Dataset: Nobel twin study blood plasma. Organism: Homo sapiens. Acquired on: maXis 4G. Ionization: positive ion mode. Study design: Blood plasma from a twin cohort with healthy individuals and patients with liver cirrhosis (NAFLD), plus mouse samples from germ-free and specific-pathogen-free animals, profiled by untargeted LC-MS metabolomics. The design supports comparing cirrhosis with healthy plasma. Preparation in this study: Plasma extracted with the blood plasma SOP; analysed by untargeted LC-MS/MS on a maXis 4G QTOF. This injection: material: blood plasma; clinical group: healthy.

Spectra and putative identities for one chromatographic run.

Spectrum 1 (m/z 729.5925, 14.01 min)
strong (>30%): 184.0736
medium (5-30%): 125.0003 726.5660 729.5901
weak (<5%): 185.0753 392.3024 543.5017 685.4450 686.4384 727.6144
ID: Fragments are those of a sphingomyelin. Mass fits SM 36:2;O2, C41H81N2O6P, as [M+H]+.

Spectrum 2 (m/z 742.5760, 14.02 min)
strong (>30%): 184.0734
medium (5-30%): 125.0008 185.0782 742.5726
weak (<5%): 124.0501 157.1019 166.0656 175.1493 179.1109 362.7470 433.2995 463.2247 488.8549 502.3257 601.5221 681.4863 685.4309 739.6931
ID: Lipid: PC O-34:3 (C42H80NO7P, [M+H]+). Sum composition; the individual chains are not resolved.

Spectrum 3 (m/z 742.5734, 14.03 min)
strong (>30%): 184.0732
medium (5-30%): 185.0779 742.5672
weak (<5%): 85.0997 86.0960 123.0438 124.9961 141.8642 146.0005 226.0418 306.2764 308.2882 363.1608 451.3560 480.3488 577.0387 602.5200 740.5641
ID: Level 3: PC O-34:3 | C42H80NO7P | [M+H]+. Only the total of carbons and double bonds is known.

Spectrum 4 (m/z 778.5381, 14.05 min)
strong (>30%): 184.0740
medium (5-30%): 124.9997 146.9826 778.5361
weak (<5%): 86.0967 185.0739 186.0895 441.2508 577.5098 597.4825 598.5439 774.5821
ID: Likely formula C44H76NO8P ([M+H]+, ion C44H77NO8P+). Likely class: Glycerophospholipids. Confidence 0.91.

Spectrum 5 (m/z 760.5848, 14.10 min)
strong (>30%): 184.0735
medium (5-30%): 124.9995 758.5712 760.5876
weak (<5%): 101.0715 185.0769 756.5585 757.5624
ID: [M+H]+ of PC 34:1, C42H82NO8P (rule-based lipid annotation). Sum composition; the individual chains are not resolved.

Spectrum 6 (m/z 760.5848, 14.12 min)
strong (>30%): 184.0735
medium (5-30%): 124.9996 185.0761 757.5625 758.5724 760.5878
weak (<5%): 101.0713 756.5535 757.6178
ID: [M+H]+ of PC 34:1, C42H82NO8P (rule-based lipid annotation).

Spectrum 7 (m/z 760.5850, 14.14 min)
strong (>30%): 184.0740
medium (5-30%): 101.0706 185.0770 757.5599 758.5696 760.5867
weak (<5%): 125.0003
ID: phosphatidylcholine; PC 34:1; C42H82NO8P; [M+H]+.

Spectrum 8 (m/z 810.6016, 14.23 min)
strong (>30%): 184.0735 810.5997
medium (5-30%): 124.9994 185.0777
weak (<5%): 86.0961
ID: [M+H]+ of PC 38:4, C46H84NO8P (rule-based lipid annotation).

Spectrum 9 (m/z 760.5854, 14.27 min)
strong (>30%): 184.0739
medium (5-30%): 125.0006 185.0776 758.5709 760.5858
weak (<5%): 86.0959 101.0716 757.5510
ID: PC 34:1, C42H82NO8P, [M+H]+; phosphatidylcholine by its class-specific fragments. Only the total of carbons and double bonds is known.

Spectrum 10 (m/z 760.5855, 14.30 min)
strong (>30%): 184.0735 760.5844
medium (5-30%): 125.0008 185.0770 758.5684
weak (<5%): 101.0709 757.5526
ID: PC 34:1, C42H82NO8P, [M+H]+; phosphatidylcholine by its class-specific fragments. Only the total of carbons and double bonds is known.

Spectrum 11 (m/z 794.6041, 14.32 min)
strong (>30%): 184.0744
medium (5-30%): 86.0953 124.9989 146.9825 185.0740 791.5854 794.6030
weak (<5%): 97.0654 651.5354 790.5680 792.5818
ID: [M+H]+ of PC O-38:5, C46H84NO7P. Confidence 0.92.

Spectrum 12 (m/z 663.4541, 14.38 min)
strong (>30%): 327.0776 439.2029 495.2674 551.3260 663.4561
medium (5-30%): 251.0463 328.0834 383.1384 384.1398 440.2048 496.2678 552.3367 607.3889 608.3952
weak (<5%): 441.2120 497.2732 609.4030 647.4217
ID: C42H63O4P, seen as [M+H]+. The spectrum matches Tris(2,4-di-tert-butylphenyl)phosphate, O(c1ccc(C(C)(C)C)cc1C(C)(C)C)P(=O)(Oc1ccc(C(C)(C)C)cc1C(C)(C)C)Oc1ccc(C(C)(C)C)cc1C(C)(C)C (MSI level 2). Stereochemistry is not determined. Belongs to Organic acids and derivatives > Organic phosphoric acids and derivatives.
